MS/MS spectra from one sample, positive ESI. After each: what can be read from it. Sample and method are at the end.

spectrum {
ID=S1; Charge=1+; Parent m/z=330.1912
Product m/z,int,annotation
75.044,9,C3H7O2+
79.054,4,C6H7+
81.070,19,C6H9+
82.029,3,
84.045,3,
91.054,12,C7H7+
93.070,77,C7H9+
95.049,3,
95.086,4,
100.039,22,C4H6NO2+
101.060,7,C5H9O2+
103.076,3,
105.070,99,C8H9+
107.086,9,C8H11+
109.065,10,C7H9O+
109.101,7,C8H13+
111.081,18,C7H11O+
118.050,11,C4H8NO3+
119.071,2,
119.086,6,C9H11+
121.101,28,
123.080,3,
123.117,15,C9H15+
130.050,4,
131.086,2,
133.101,100,C10H13+
137.096,3,
146.045,19,C5H8NO4+
148.060,5,C5H10NO4+
149.096,3,
151.112,51,C10H15O+
164.055,51,C5H10NO5+
165.128,22,C11H17O+
183.138,75,C11H19O2+
208.142,3,
330.192,3,precursor
}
The ion is C16H28NO6+. (p = 0.98). Observed at 3.5 min.

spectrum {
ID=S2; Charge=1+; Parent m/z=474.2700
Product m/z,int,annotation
81.070,28,C6H9+
84.044,8,C4H6NO+
93.070,18,C7H9+
95.049,22,C6H7O+
95.086,9,C7H11+
97.065,100,C6H9O+
105.070,8,C8H9+
107.086,11,C8H11+
109.065,32,C7H9O+
113.060,13,C6H9O2+
114.055,9,C5H8NO2+
119.086,39,C9H11+
121.101,11,
123.081,33,C8H11O+
133.101,8,C10H13+
137.060,31,C8H9O2+
137.096,18,
145.101,43,C11H13+
148.061,12,C5H10NO4+
151.075,27,C9H11O2+
159.117,28,C12H15+
160.061,24,C6H10NO4+
163.112,37,C11H15O+
177.128,41,C12H17O+
187.112,18,C13H15O+
203.143,12,C14H19O+
205.123,95,C13H17O2+
223.133,8,C13H19O3+
231.175,9,C16H23O+
261.185,10,C17H25O2+
273.185,17,
291.196,31,C18H27O3+
309.207,11,C18H29O4+
352.176,9,
438.250,14,C23H36NO7+ (2 H2O lost)
456.260,87,C23H38NO8+ (H2O lost)
}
The ion is C23H40NO9+. (p = 0.99). Observed at 3.5 min.

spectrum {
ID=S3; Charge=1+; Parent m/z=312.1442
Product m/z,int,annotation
79.055,3,C6H7+
84.045,23,C4H6NO+
91.054,10,C7H7+
93.070,13,C7H9+
95.049,1,C6H7O+
95.086,4,C7H11+
102.055,12,C4H8NO2+
105.070,2,C8H9+
109.065,3,C7H9O+
109.101,1,
114.055,6,
117.070,2,
119.086,76,C9H11+
121.065,1,C8H9O+
121.101,5,
123.044,1,C7H7O2+
123.081,2,C8H11O+
129.070,3,C10H9+
130.050,31,C5H8NO3+
135.081,2,
137.096,5,
141.091,1,
142.050,7,
144.066,1,
147.081,100,C10H11O+
148.061,72,C5H10NO4+
151.076,2,
165.091,46,C10H13O2+
208.141,1,
220.097,1,
248.128,2,
252.123,1,
276.123,3,
294.134,5,
312.145,6,precursor
}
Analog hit: a known compound | CC(=CCNC(CCC(=O)O)C(=O)O)CCC=C(C)C(=O)O | [M+H]+ | delta -2.0157 | -H2. Likely C15H21NO6, observed as [M+H]+. The link is tentative. Observed at 3.5 min.

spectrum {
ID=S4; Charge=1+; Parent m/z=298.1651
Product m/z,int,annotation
79.055,3,C6H7+
81.070,31,C6H9+
84.045,27,C4H6NO+
91.054,7,C7H7+
93.070,68,C7H9+
95.049,9,C6H7O+
95.086,2,C7H11+
102.055,19,C4H8NO2+
105.070,5,C8H9+
107.086,5,C8H11+
109.065,3,C7H9O+
109.101,3,
121.101,1,
123.081,3,C8H11O+
123.117,11,C9H15+
130.050,44,C5H8NO3+
133.101,6,C10H13+
148.061,100,C5H10NO4+
151.112,5,C10H15O+
298.166,11,precursor
}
Level 3: related to the [M+H]+ ion of a known compound, CC(=CCNC(CCC(=O)O)C(=O)O)CCC=C(C)C(=O)O, with -O (-15.9949 Da). So [M+H]+ of C15H23NO5. Likely change: one oxygen fewer (a deoxy form). The formula is firmer than the structure. Observed at 3.5 min.

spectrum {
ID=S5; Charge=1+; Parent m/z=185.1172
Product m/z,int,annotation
75.044,2,
79.054,10,C6H7+
81.070,12,C6H9+
83.049,2,
83.086,1,
85.065,7,C5H9O+
91.054,6,C7H7+ (C3H10O3 lost)
93.070,45,C7H9+ (C3H8O3 lost)
95.049,20,C6H7O+ (C4H10O2 lost)
95.086,24,C7H11+ (C3H6O3 lost)
97.065,25,C6H9O+ (C4H8O2 lost)
99.044,11,C5H7O2+ (C5H10O lost)
99.081,2,
105.070,6,C8H9+ (C2H8O3 lost)
107.086,6,C8H11+ (C2H6O3 lost)
109.065,2,
109.101,100,C8H13+ (C2H4O3 lost)
111.081,4,C7H11O+ (C3H6O2 lost)
113.060,49,C6H9O2+ (C4H8O lost)
119.086,4,
121.065,4,
121.101,33,
123.080,8,C8H11O+ (C2H6O2 lost)
125.060,1,
127.112,1,
131.086,6,C10H11+ (3 H2O lost)
137.096,18,
139.112,9,C9H15O+ (CH2O2 lost)
149.096,17,C10H13O+ (2 H2O lost)
155.107,4,C9H15O2+ (CH2O lost)
167.107,5,C10H15O2+ (H2O lost)
}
Ion C10H17O3+, likely [M+H]+ of C10H16O3; structure open. (p = 0.86). Observed at 3.5 min.

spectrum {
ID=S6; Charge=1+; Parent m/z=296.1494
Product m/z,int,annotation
79.054,8,C6H7+
84.045,43,C4H6NO+
91.054,6,C7H7+
93.070,72,C7H9+
95.049,2,
95.086,3,
96.044,2,
102.055,7,C4H8NO2+
105.070,4,C8H9+
107.086,13,C8H11+
109.101,2,
114.055,29,C5H8NO2+
121.065,8,C8H9O+
121.101,95,
123.080,10,C8H11O+
126.055,2,
130.050,45,C5H8NO3+
131.086,21,C10H11+
137.096,9,
142.050,24,C6H8NO3+
148.060,5,C5H10NO4+
149.096,100,C10H13O+
156.065,3,
160.061,4,C6H10NO4+
167.107,5,C10H15O2+
172.061,2,
182.081,8,C9H12NO3+
184.060,2,
204.138,4,
222.113,14,C12H16NO3+ (C3H6O2 lost)
232.133,5,C14H18NO2+ (CH2O2 + H2O lost)
250.144,18,C14H20NO3+ (CH2O2 lost)
260.129,2,
268.155,5,C14H22NO4+ (CO lost)
278.139,15,C15H20NO4+ (H2O lost)
296.149,6,precursor
}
The ion is C15H22NO5+. (p = 1.00). Observed at 3.5 min.

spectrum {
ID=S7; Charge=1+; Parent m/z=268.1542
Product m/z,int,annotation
75.044,11,C3H7O2+
79.054,1,C6H7+
81.070,3,C6H9+
84.045,90,C4H6NO+
85.029,3,
91.054,5,C7H7+
93.070,59,C7H9+
95.049,2,C6H7O+
95.086,1,C7H11+
96.044,1,
102.055,100,C4H8NO2+
105.070,2,C8H9+
107.086,1,C8H11+
111.081,9,C7H11O+
114.055,1,
121.101,35,
123.080,2,C8H11O+
125.060,1,C7H9O2+
126.055,1,
139.112,1,C9H15O+
147.080,3,
149.096,4,C10H13O+
154.086,2,
167.107,8,C10H15O2+
232.133,1,
250.144,1,
268.155,26,precursor
}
Level 3: related to the [M+H]+ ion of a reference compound, CC(=CCNC(CCC(=O)O)C(=O)O)CCC=C(C)C(=O)O, with -CH2O2 (-46.0055 Da). That gives C14H21NO4 ([M+H]+). The formula is firmer than the structure. Observed at 3.6 min.

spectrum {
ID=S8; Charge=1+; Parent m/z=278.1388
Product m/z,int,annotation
79.055,4,C6H7+
81.070,1,
84.045,35,C4H6NO+
91.054,7,C7H7+
93.070,62,C7H9+
95.049,2,
95.086,3,
96.045,2,
105.070,5,C8H9+
107.049,2,
107.086,12,C8H11+
109.065,1,
109.101,3,
114.055,32,C5H8NO2+
119.086,1,
121.065,13,C8H9O+
121.101,87,
123.081,3,
130.050,34,C5H8NO3+
131.086,21,C10H11+
136.076,1,
137.096,10,
142.050,26,C6H8NO3+
149.096,100,C10H13O+
156.066,1,
182.081,9,C9H12NO3+ (C6H8O lost)
184.061,1,
204.139,5,C13H18NO+ (C2H2O3 lost)
222.113,7,C12H16NO3+ (C3H4O lost)
232.134,4,C14H18NO2+ (CH2O2 lost)
236.092,2,
250.144,7,C14H20NO3+ (CO lost)
260.127,3,
278.139,28,precursor
}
The ion is C15H20NO4+. (p = 1.00). Observed at 3.6 min.

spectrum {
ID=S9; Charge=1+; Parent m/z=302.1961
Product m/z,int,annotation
79.054,3,
81.070,39,C6H9+
83.086,1,
84.045,24,C4H6NO+
85.065,2,
93.070,3,
95.086,41,C7H11+
97.101,10,C7H13+
99.081,4,
102.055,18,C4H8NO2+
109.101,4,
119.086,1,
130.050,42,C5H8NO3+
137.096,5,
137.133,58,C10H17+
148.061,100,C5H10NO4+
160.060,1,
284.186,7,C15H26NO4+ (H2O lost)
302.197,4,precursor
}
Ion C15H28NO5+, likely [M+H]+ of C15H27NO5; structure open. (p = 0.99). Observed at 3.6 min.
Ranked candidates for C15H27NO5 [M+H]+: 16% CC(=CCNC(CCC(=O)O)C(=O)O)CCCC(C)(C)O (in silico) | 84% something else

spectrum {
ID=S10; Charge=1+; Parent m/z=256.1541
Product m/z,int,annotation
75.044,23,C3H7O2+
79.055,2,
81.070,3,
90.055,100,C3H8NO2+
91.054,6,C7H7+
93.070,97,C7H9+
95.049,2,
95.086,2,
105.070,2,
107.086,2,
109.065,1,
111.081,14,C7H11O+
121.101,56,
123.080,1,
123.117,1,
125.060,1,
131.086,1,
139.112,2,
149.096,6,C10H13O+
167.107,4,
256.155,8,precursor
}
The ion is C13H22NO4+. (p = 0.94). Observed at 3.6 min.

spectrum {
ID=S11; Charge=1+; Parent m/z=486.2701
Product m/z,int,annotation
81.070,42,C6H9+
84.045,23,
93.070,47,C7H9+
95.086,20,C7H11+
102.055,11,
105.070,12,C8H9+
107.086,20,C8H11+
111.081,12,C7H11O+
114.055,11,
119.085,20,C9H11+
121.101,22,
123.044,19,C7H7O2+
125.060,19,C7H9O2+
130.050,35,
131.086,16,C10H11+
133.101,16,C10H13+
145.101,21,C11H13+
148.061,100,
157.102,13,C12H13+
159.117,13,C12H15+
160.061,12,C6H10NO4+
171.117,16,C13H15+
175.112,11,C12H15O+
189.128,11,C13H17O+
191.107,15,C12H15O2+
197.132,11,C15H17+
203.107,19,C13H15O2+
205.122,34,C13H17O2+
217.123,22,C14H17O2+
257.190,11,C18H25O+
285.185,28,
291.195,12,C18H27O3+
303.196,33,C19H27O3+
321.207,12,C19H29O4+
468.260,39,C24H38NO8+ (H2O lost)
486.268,38,precursor
}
The ion is C24H40NO9+. (p = 0.90). Observed at 3.7 min.

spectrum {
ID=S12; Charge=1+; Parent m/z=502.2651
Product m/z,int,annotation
81.070,21,C6H9+
84.045,30,C4H6NO+
93.070,27,C7H9+
95.049,17,C6H7O+
95.086,11,C7H11+
97.065,45,C6H9O+
102.055,13,C4H8NO2+
105.070,12,C8H9+
107.086,12,C8H11+
109.065,14,C7H9O+
109.101,11,C8H13+
114.055,18,C5H8NO2+
119.086,21,C9H11+
121.101,20,
125.060,9,C7H9O2+
130.050,38,C5H8NO3+
137.096,32,
142.050,14,C6H8NO3+
145.102,42,C11H13+
148.061,100,C5H10NO4+
159.117,22,C12H15+
160.061,29,C6H10NO4+
163.112,14,C11H15O+
165.091,9,C10H13O2+
171.117,13,C13H15+
187.112,11,C13H15O+
189.128,10,C13H17O+
205.122,14,C13H17O2+
233.118,26,C14H17O3+
244.118,25,C11H18NO5+
251.128,26,C14H19O4+
319.191,11,C19H27O4+
337.202,9,C19H29O5+
444.223,10,C21H34NO9+ (C3H6O lost)
484.256,35,C24H38NO9+ (H2O lost)
502.266,56,precursor
}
Ion formula probably C24H40NO10+. (p = 0.88). Observed at 3.7 min.

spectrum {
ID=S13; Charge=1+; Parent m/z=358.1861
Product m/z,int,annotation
84.045,6,
91.054,2,
93.070,4,
97.029,29,C5H5O2+
102.055,4,
115.039,42,C5H7O3+
119.086,13,C9H11+
121.101,2,
130.050,10,
137.096,1,
139.075,2,
143.070,100,C7H11O3+
147.081,7,C10H11O+
148.061,29,
165.091,2,
244.082,1,
358.186,4,precursor
}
The ion is C17H28NO7+. (p = 0.91). Observed at 3.7 min.

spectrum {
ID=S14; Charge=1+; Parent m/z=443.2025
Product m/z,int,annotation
75.044,5,C3H7O2+
79.054,1,
81.070,1,
84.045,31,C4H6NO+
91.054,3,
93.070,30,C7H9+
95.049,1,
102.055,22,C4H8NO2+
111.081,4,
121.101,17,
130.050,52,C5H8NO3+
148.061,100,C5H10NO4+
149.096,4,
168.066,5,C8H10NO3+
196.060,3,
214.071,10,C9H12NO5+
222.112,1,
242.066,2,
250.144,4,C14H20NO3+
259.093,2,
260.077,11,C10H14NO7+
277.103,41,C10H17N2O7+
278.139,3,
296.150,3,
443.203,26,precursor
}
Ion C20H31N2O9+, likely [M+H]+ of C20H30N2O9; structure open. (p = 0.97). Observed at 3.7 min.
Ranked candidates for C20H30N2O9 [M+H]+: 17% CC(=CCNC(CCC(=O)NC(CCC(=O)O)C(=O)O)C(=O)O)CCC=C(C)C(=O)O (in silico) | 83% something else

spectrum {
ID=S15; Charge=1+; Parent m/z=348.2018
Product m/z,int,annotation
84.045,19,C4H6NO+
95.086,2,
96.045,3,
102.055,3,
109.101,1,
114.055,40,C5H8NO2+
123.117,2,
130.050,3,
132.066,2,
142.050,30,C6H8NO3+
148.061,5,C5H10NO4+
151.112,2,
160.061,100,C6H10NO4+
316.176,18,C15H26NO6+ (CH4O lost)
348.202,10,precursor
}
Ion C16H30NO7+, likely [M+H]+ of C16H29NO7; structure open. Likely class: Carboxylic acids and derivatives. (p = 0.92). Observed at 3.7 min.

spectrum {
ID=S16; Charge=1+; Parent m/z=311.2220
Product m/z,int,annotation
79.054,16,C6H7+
81.070,56,C6H9+
85.065,34,C5H9O+
93.070,17,C7H9+
95.086,20,C7H11+
97.065,11,C6H9O+
105.070,17,C8H9+
107.086,21,C8H11+
119.086,38,C9H11+
121.065,10,C8H9O+
121.101,17,
131.085,9,C10H11+
133.101,13,C10H13+
135.081,13,C9H11O+
137.096,19,
145.101,13,C11H13+
147.117,14,C11H15+
157.101,12,C12H13+
159.117,37,C12H15+
163.112,10,C11H15O+
171.117,29,C13H15+
173.132,10,
175.112,10,
177.128,44,C12H17O+
189.091,10,
189.128,50,
201.128,10,
207.138,33,C13H19O2+
209.117,10,C12H17O3+
245.191,16,C17H25O+ (CH6O3 lost)
257.190,18,C18H25O+ (3 H2O lost)
263.165,14,C16H23O3+ (C2H8O lost)
263.201,23,C17H27O2+ (CH4O2 lost)
275.201,100,C18H27O2+ (2 H2O lost)
293.211,52,C18H29O3+ (H2O lost)
311.222,50,precursor
}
The ion is C18H31O4+. (p = 0.99). Observed at 3.7 min.

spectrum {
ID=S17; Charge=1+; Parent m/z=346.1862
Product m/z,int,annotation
81.070,8,C6H9+
84.045,20,C4H6NO+
93.070,17,C7H9+
95.086,5,C7H11+
98.060,8,C5H8NO+
107.086,7,C8H11+
109.101,4,C8H13+
114.055,19,C5H8NO2+
116.071,4,C5H10NO2+
121.101,28,
123.117,8,C9H15+
128.071,39,C6H10NO2+
130.050,9,C5H8NO3+
131.086,11,C10H11+
142.050,13,C6H8NO3+
144.066,12,C6H10NO3+
148.061,14,C5H10NO4+
148.112,4,C10H14N+
149.096,44,C10H13O+
156.066,12,C7H10NO3+
160.060,4,C6H10NO4+
166.123,8,C10H16NO+
174.076,30,C7H12NO4+
182.081,5,C9H12NO3+
196.097,16,C10H14NO3+
204.138,26,C13H18NO+
232.134,9,C14H18NO2+
250.144,13,C14H20NO3+ (C2H8O4 lost)
264.160,7,C15H22NO3+ (CH6O4 lost)
268.155,4,C14H22NO4+ (C2H6O3 lost)
282.171,5,C15H24NO4+ (CH2O2 + H2O lost)
286.165,6,C14H24NO5+ (C2H4O2 lost)
292.155,6,C16H22NO4+ (3 H2O lost)
300.181,6,C15H26NO5+ (CH2O2 lost)
328.176,13,C16H26NO6+ (H2O lost)
346.187,100,precursor
}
Ion C16H28NO7+, likely [M+H]+ of C16H27NO7; structure open. (p = 0.92). Observed at 3.7 min.

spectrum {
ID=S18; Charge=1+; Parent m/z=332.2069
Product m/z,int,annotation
79.054,11,C6H7+
81.070,13,C6H9+
84.045,10,C4H6NO+
85.065,2,
91.054,4,
93.070,100,C7H9+
95.049,3,
95.086,18,C7H11+
97.065,5,C6H9O+
102.055,6,C4H8NO2+
107.086,89,C8H11+
109.101,4,C8H13+
111.081,20,C7H11O+
114.055,7,C5H8NO2+
121.101,3,
123.080,2,
129.091,1,
130.050,13,C5H8NO3+
135.117,88,C10H15+
141.091,2,
142.050,5,C6H8NO3+
148.061,38,C5H10NO4+
149.060,2,
153.127,3,
155.106,1,
160.061,9,C6H10NO4+
167.143,5,C11H19O+
173.118,3,
185.154,30,C11H21O2+
191.107,2,
233.118,2,
233.155,1,
251.127,2,
251.166,1,
269.136,2,
300.181,2,
}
The ion is C16H30NO6+. (p = 1.00). Observed at 3.8 min.

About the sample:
Mass spectrometer: Q Exactive
Material: 7'-COOH-L-NGG
Method: Q Exactive
Run type: standard
Data set: 220420 PcuspJA EnvMetabOrbi
Tags: Ocean
MassIVE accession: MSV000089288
